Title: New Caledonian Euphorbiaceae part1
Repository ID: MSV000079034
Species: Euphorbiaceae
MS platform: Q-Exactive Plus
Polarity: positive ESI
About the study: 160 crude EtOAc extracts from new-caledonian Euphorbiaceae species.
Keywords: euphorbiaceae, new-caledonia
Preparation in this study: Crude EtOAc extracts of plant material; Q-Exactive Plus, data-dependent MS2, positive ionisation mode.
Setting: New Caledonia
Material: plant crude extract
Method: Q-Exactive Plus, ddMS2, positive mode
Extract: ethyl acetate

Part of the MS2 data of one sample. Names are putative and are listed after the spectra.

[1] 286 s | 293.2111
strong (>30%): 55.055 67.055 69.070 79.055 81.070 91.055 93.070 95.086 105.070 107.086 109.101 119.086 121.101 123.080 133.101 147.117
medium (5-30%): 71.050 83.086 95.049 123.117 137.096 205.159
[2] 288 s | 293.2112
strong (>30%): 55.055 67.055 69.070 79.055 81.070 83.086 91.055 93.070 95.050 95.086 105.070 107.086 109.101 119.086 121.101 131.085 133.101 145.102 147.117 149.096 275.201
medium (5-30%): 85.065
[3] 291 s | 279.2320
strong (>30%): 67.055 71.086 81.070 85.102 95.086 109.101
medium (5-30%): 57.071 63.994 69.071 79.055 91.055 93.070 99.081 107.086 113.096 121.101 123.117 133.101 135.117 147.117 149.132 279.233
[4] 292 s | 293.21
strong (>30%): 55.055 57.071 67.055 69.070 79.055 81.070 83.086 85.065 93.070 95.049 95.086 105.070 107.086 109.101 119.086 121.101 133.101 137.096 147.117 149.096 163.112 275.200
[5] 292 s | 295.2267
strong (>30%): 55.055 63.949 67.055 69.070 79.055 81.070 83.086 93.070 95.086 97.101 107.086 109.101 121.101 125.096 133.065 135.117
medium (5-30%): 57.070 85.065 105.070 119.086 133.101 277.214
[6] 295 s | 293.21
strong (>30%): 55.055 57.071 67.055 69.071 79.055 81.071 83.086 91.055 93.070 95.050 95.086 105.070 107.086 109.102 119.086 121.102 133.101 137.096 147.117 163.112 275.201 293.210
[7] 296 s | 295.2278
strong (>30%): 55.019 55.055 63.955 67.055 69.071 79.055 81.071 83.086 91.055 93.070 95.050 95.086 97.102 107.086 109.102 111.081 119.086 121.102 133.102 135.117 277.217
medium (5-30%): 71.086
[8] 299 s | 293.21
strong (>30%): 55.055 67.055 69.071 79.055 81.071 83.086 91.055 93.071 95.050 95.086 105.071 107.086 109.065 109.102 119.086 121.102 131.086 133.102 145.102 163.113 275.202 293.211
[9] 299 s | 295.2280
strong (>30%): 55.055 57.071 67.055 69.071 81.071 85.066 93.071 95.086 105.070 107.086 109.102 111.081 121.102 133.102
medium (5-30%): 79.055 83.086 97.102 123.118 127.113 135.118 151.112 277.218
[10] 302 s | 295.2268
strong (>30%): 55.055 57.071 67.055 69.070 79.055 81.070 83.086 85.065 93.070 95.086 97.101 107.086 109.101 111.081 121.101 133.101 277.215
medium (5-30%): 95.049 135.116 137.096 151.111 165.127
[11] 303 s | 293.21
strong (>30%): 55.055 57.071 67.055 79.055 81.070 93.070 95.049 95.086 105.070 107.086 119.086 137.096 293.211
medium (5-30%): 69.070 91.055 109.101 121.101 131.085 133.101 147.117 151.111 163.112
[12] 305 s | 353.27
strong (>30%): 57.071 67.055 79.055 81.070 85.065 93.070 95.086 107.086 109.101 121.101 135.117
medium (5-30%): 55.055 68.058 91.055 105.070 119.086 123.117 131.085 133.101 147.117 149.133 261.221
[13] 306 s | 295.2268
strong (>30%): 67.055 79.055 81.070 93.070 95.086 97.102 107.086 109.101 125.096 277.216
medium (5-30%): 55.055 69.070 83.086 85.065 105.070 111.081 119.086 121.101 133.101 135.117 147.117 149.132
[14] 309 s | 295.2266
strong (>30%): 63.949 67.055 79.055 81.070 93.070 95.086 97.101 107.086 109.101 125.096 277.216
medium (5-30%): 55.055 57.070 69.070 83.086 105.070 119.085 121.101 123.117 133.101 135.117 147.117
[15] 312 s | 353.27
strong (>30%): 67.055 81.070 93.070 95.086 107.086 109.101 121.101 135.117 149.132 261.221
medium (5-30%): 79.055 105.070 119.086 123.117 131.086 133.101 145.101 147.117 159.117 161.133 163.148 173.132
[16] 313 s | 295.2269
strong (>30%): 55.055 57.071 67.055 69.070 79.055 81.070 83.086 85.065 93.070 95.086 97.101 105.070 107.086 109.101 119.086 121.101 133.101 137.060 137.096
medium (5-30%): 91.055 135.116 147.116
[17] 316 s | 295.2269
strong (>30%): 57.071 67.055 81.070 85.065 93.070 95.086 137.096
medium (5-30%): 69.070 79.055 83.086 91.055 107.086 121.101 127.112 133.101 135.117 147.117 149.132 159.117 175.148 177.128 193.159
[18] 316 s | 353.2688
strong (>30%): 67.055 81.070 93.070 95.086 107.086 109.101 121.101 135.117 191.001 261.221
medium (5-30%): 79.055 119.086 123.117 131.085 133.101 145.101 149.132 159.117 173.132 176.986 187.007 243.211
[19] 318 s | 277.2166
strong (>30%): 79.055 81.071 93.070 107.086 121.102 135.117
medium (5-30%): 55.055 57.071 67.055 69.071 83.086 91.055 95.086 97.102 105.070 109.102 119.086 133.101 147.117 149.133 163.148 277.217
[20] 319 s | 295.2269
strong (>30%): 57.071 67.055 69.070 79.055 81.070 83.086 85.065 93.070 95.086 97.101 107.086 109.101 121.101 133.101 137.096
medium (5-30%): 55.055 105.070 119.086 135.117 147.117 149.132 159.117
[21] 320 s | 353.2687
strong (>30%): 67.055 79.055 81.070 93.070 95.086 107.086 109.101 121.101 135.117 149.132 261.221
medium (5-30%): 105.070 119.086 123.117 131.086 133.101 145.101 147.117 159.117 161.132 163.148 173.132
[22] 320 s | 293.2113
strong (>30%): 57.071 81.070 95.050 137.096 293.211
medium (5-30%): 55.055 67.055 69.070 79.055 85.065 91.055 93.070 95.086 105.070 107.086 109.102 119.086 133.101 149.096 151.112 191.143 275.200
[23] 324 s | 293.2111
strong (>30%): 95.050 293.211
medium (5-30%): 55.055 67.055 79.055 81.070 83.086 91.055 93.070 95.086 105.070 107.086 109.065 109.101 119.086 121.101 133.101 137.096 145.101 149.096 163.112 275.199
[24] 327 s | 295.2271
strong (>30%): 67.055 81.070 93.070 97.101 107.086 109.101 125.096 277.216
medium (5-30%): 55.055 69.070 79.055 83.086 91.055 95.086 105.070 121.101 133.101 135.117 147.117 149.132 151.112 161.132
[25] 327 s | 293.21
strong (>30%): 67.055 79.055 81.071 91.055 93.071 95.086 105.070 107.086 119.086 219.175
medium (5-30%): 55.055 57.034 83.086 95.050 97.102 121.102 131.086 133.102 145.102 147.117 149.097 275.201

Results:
1 (293.2111): C18H30O4, seen as [M+H-H2O]+: FA 18:3;O2.
Annotated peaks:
147.117 C11H15+
137.096 C9H13O+
123.117 C9H15+
123.080 C8H11O+
119.086 C9H11+
109.101 C8H13+
107.086 C8H11+
105.070 C8H9+
95.086 C7H11+
95.049 C6H7O+
93.070 C7H9+
91.055 C7H7+
83.086 C6H11+
81.070 C6H9+
79.055 C6H7+
71.050 C4H7O+
69.070 C5H9+
67.055 C5H7+
55.055 C4H7+
2 (293.2112): [M+H-H2O]+ of FA 18:3;O2, C18H30O4; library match, given at the level the spectrum supports.
Annotated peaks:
275.201 C18H27O2+
149.096 C10H13O+
147.117 C11H15+
145.102 C11H13+
131.085 C10H11+
119.086 C9H11+
109.101 C8H13+
107.086 C8H11+
105.070 C8H9+
95.086 C7H11+
95.050 C6H7O+
93.070 C7H9+
91.055 C7H7+
85.065 C5H9O+
83.086 C6H11+
81.070 C6H9+
79.055 C6H7+
69.070 C5H9+
67.055 C5H7+
55.055 C4H7+
3 (279.2320): Lipid FA 18:2;O (C18H32O3, [M+H-H2O]+), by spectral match.
Annotated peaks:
279.233 C18H31O2+ (precursor)
149.132 C11H17+
147.117 C11H15+
123.117 C9H15+
113.096 C7H13O+
109.101 C8H13+
107.086 C8H11+
99.081 C6H11O+
95.086 C7H11+
93.070 C7H9+
91.055 C7H7+
85.102 C6H13+
81.070 C6H9+
79.055 C6H7+
71.086 C5H11+
69.071 C5H9+
67.055 C5H7+
57.071 C4H9+
4 (293.2100): Lipid FA 18:3;O2 (C18H30O4, [M+H-H2O]+), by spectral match.
Annotated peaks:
275.200 C18H27O2+
163.112 C11H15O+
149.096 C10H13O+
147.117 C11H15+
137.096 C9H13O+
119.086 C9H11+
109.101 C8H13+
107.086 C8H11+
105.070 C8H9+
95.086 C7H11+
95.049 C6H7O+
93.070 C7H9+
85.065 C5H9O+
83.086 C6H11+
81.070 C6H9+
79.055 C6H7+
69.070 C5H9+
67.055 C5H7+
55.055 C4H7+
5 (295.2267): Best formula C18H30O3 as [M+H]+; not identified further.
Annotated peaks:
133.065 C9H9O+
125.096 C8H13O+
119.086 C9H11+
109.101 C8H13+
107.086 C8H11+
105.070 C8H9+
97.101 C7H13+
95.086 C7H11+
93.070 C7H9+
85.065 C5H9O+
83.086 C6H11+
81.070 C6H9+
79.055 C6H7+
69.070 C5H9+
67.055 C5H7+
57.070 C4H9+
55.055 C4H7+
6 (293.2100): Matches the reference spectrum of FA 18:3;O2: C18H30O4, ion [M+H-H2O]+. The places of the oxygens and of any double bond are not determined.
Annotated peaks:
293.210 C18H29O3+ (precursor)
275.201 C18H27O2+
163.112 C11H15O+
147.117 C11H15+
137.096 C9H13O+
119.086 C9H11+
109.102 C8H13+
107.086 C8H11+
105.070 C8H9+
95.086 C7H11+
95.050 C6H7O+
93.070 C7H9+
91.055 C7H7+
83.086 C6H11+
81.071 C6H9+
79.055 C6H7+
69.071 C5H9+
67.055 C5H7+
55.055 C4H7+
7 (295.2278): FA 18:3;O, C18H30O3, [M+H]+ (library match).
Annotated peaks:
277.217 C18H29O2+
119.086 C9H11+
109.102 C8H13+
107.086 C8H11+
97.102 C7H13+
95.086 C7H11+
95.050 C6H7O+
93.070 C7H9+
91.055 C7H7+
83.086 C6H11+
81.071 C6H9+
79.055 C6H7+
71.086 C5H11+
69.071 C5H9+
67.055 C5H7+
55.055 C4H7+
8 (293.2100): C18H30O4, seen as [M+H-H2O]+: FA 18:3;O2.
Annotated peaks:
293.211 C18H29O3+ (precursor)
275.202 C18H27O2+
163.113 C11H15O+
145.102 C11H13+
131.086 C10H11+
119.086 C9H11+
109.102 C8H13+
109.065 C7H9O+
107.086 C8H11+
105.071 C8H9+
95.086 C7H11+
95.050 C6H7O+
93.071 C7H9+
91.055 C7H7+
83.086 C6H11+
81.071 C6H9+
79.055 C6H7+
69.071 C5H9+
67.055 C5H7+
55.055 C4H7+
9 (295.2280): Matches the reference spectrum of FA 18:3;O: C18H30O3, ion [M+H]+.
Annotated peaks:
277.218 C18H29O2+
151.112 C10H15O+
123.118 C9H15+
109.102 C8H13+
107.086 C8H11+
105.070 C8H9+
97.102 C7H13+
95.086 C7H11+
93.071 C7H9+
83.086 C6H11+
81.071 C6H9+
79.055 C6H7+
69.071 C5H9+
67.055 C5H7+
57.071 C4H9+
55.055 C4H7+
10 (295.2268): C18H30O3, seen as [M+H]+: FA 18:3;O. Only the carbons, unsaturation and extra oxygens of the chain are known.
Annotated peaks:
277.215 C18H29O2+
165.127 C11H17O+
151.111 C10H15O+
137.096 C9H13O+
109.101 C8H13+
107.086 C8H11+
97.101 C7H13+
95.086 C7H11+
95.049 C6H7O+
93.070 C7H9+
83.086 C6H11+
81.070 C6H9+
79.055 C6H7+
69.070 C5H9+
67.055 C5H7+
57.071 C4H9+
55.055 C4H7+
11 (293.2100): Lipid FA 18:3;O2 (C18H30O4, [M+H-H2O]+), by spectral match.
Annotated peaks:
293.211 C18H29O3+ (precursor)
163.112 C11H15O+
151.111 C10H15O+
147.117 C11H15+
137.096 C9H13O+
131.085 C10H11+
119.086 C9H11+
109.101 C8H13+
107.086 C8H11+
105.070 C8H9+
95.086 C7H11+
95.049 C6H7O+
93.070 C7H9+
91.055 C7H7+
81.070 C6H9+
79.055 C6H7+
69.070 C5H9+
67.055 C5H7+
55.055 C4H7+
12 (353.2700): Level 3: C21H36O4 | [M+H]+ | MG 18:3 or isomer.
Annotated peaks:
261.221 C18H29O+
149.133 C11H17+
147.117 C11H15+
131.085 C10H11+
123.117 C9H15+
119.086 C9H11+
109.101 C8H13+
107.086 C8H11+
105.070 C8H9+
95.086 C7H11+
93.070 C7H9+
91.055 C7H7+
85.065 C5H9O+
81.070 C6H9+
79.055 C6H7+
67.055 C5H7+
57.071 C4H9+
55.055 C4H7+
13 (295.2268): C18H30O3, seen as [M+H]+: FA 18:3;O.
Annotated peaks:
277.216 C18H29O2+
149.132 C11H17+
147.117 C11H15+
125.096 C8H13O+
119.086 C9H11+
109.101 C8H13+
107.086 C8H11+
105.070 C8H9+
97.102 C7H13+
95.086 C7H11+
93.070 C7H9+
83.086 C6H11+
81.070 C6H9+
79.055 C6H7+
69.070 C5H9+
67.055 C5H7+
55.055 C4H7+
14 (295.2266): [M+H]+ of C18H30O3. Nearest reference: FA 18:3;O; the fit is partial.
Annotated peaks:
277.216 C18H29O2+
147.117 C11H15+
125.096 C8H13O+
123.117 C9H15+
119.085 C9H11+
109.101 C8H13+
107.086 C8H11+
105.070 C8H9+
97.101 C7H13+
95.086 C7H11+
93.070 C7H9+
83.086 C6H11+
81.070 C6H9+
79.055 C6H7+
69.070 C5H9+
67.055 C5H7+
57.070 C4H9+
55.055 C4H7+
15 (353.2700): MG 18:3, C21H36O4, [M+H]+ (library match).
Annotated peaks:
261.221 C18H29O+
173.132 C13H17+
163.148 C12H19+
161.133 C12H17+
159.117 C12H15+
149.132 C11H17+
147.117 C11H15+
145.101 C11H13+
131.086 C10H11+
123.117 C9H15+
119.086 C9H11+
109.101 C8H13+
107.086 C8H11+
105.070 C8H9+
95.086 C7H11+
93.070 C7H9+
81.070 C6H9+
79.055 C6H7+
67.055 C5H7+
16 (295.2269): [M+H]+ of C18H30O3. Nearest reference: FA 18:3;O; the fit is partial.
Annotated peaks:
147.116 C11H15+
137.096 C9H13O+
119.086 C9H11+
109.101 C8H13+
107.086 C8H11+
105.070 C8H9+
97.101 C7H13+
95.086 C7H11+
93.070 C7H9+
91.055 C7H7+
83.086 C6H11+
81.070 C6H9+
79.055 C6H7+
69.070 C5H9+
67.055 C5H7+
57.071 C4H9+
55.055 C4H7+
17 (295.2269): Tentative: FA 18:3;O (C18H30O3, [M+H]+). The places of the oxygens and of any double bond are not determined.
Annotated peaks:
159.117 C12H15+
149.132 C11H17+
147.117 C11H15+
137.096 C9H13O+
107.086 C8H11+
95.086 C7H11+
93.070 C7H9+
91.055 C7H7+
83.086 C6H11+
81.070 C6H9+
79.055 C6H7+
69.070 C5H9+
67.055 C5H7+
57.071 C4H9+
18 (353.2688): MG 18:3, C21H36O4, [M+H]+ (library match).
Annotated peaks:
261.221 C18H29O+
243.211 C18H27+
173.132 C13H17+
159.117 C12H15+
149.132 C11H17+
145.101 C11H13+
131.085 C10H11+
123.117 C9H15+
119.086 C9H11+
109.101 C8H13+
107.086 C8H11+
95.086 C7H11+
93.070 C7H9+
81.070 C6H9+
79.055 C6H7+
67.055 C5H7+
19 (277.2166): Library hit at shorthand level: FA 18:3;O | C18H30O3 | [M+H-H2O]+.
Annotated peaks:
277.217 C18H29O2+ (precursor)
163.148 C12H19+
149.133 C11H17+
147.117 C11H15+
119.086 C9H11+
109.102 C8H13+
107.086 C8H11+
105.070 C8H9+
97.102 C7H13+
95.086 C7H11+
93.070 C7H9+
91.055 C7H7+
83.086 C6H11+
81.071 C6H9+
79.055 C6H7+
69.071 C5H9+
67.055 C5H7+
57.071 C4H9+
55.055 C4H7+
20 (295.2269): [M+H]+ of C18H30O3. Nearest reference: FA 18:3;O; the fit is partial.
Annotated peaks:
159.117 C12H15+
149.132 C11H17+
147.117 C11H15+
137.096 C9H13O+
119.086 C9H11+
109.101 C8H13+
107.086 C8H11+
105.070 C8H9+
97.101 C7H13+
95.086 C7H11+
93.070 C7H9+
83.086 C6H11+
81.070 C6H9+
79.055 C6H7+
69.070 C5H9+
67.055 C5H7+
57.071 C4H9+
55.055 C4H7+
21 (353.2687): MG 18:3, C21H36O4, [M+H]+ (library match).
Annotated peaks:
261.221 C18H29O+
173.132 C13H17+
163.148 C12H19+
161.132 C12H17+
159.117 C12H15+
149.132 C11H17+
147.117 C11H15+
145.101 C11H13+
131.086 C10H11+
123.117 C9H15+
119.086 C9H11+
109.101 C8H13+
107.086 C8H11+
105.070 C8H9+
95.086 C7H11+
93.070 C7H9+
81.070 C6H9+
79.055 C6H7+
67.055 C5H7+
22 (293.2113): [M+H-H2O]+ of FA 18:3;O2, C18H30O4; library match, given at the level the spectrum supports.
Annotated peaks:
293.211 C18H29O3+ (precursor)
275.200 C18H27O2+
151.112 C10H15O+
149.096 C10H13O+
137.096 C9H13O+
119.086 C9H11+
109.102 C8H13+
107.086 C8H11+
105.070 C8H9+
95.086 C7H11+
95.050 C6H7O+
93.070 C7H9+
91.055 C7H7+
85.065 C5H9O+
81.070 C6H9+
79.055 C6H7+
69.070 C5H9+
67.055 C5H7+
55.055 C4H7+
23 (293.2111): C18H30O4, seen as [M+H-H2O]+: FA 18:3;O2.
Annotated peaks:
293.211 C18H29O3+ (precursor)
163.112 C11H15O+
149.096 C10H13O+
145.101 C11H13+
137.096 C9H13O+
119.086 C9H11+
109.101 C8H13+
109.065 C7H9O+
107.086 C8H11+
105.070 C8H9+
95.086 C7H11+
95.050 C6H7O+
93.070 C7H9+
91.055 C7H7+
83.086 C6H11+
81.070 C6H9+
79.055 C6H7+
67.055 C5H7+
55.055 C4H7+
24 (295.2271): Level 3: C18H30O3 | [M+H]+ | FA 18:3;O or isomer. The places of the oxygens and of any double bond are not determined.
Annotated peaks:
277.216 C18H29O2+
161.132 C12H17+
151.112 C10H15O+
149.132 C11H17+
147.117 C11H15+
125.096 C8H13O+
109.101 C8H13+
107.086 C8H11+
105.070 C8H9+
97.101 C7H13+
95.086 C7H11+
93.070 C7H9+
91.055 C7H7+
83.086 C6H11+
81.070 C6H9+
79.055 C6H7+
69.070 C5H9+
67.055 C5H7+
55.055 C4H7+
25 (293.2100): Formula only (level 4): ion C18H29O3+; adduct uncertain.
Annotated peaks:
275.201 C18H27O2+
219.175 C15H23O+
149.097 C10H13O+
147.117 C11H15+
145.102 C11H13+
131.086 C10H11+
119.086 C9H11+
107.086 C8H11+
105.070 C8H9+
97.102 C7H13+
95.086 C7H11+
95.050 C6H7O+
93.071 C7H9+
91.055 C7H7+
83.086 C6H11+
81.071 C6H9+
79.055 C6H7+
67.055 C5H7+
57.034 C3H5O+
55.055 C4H7+
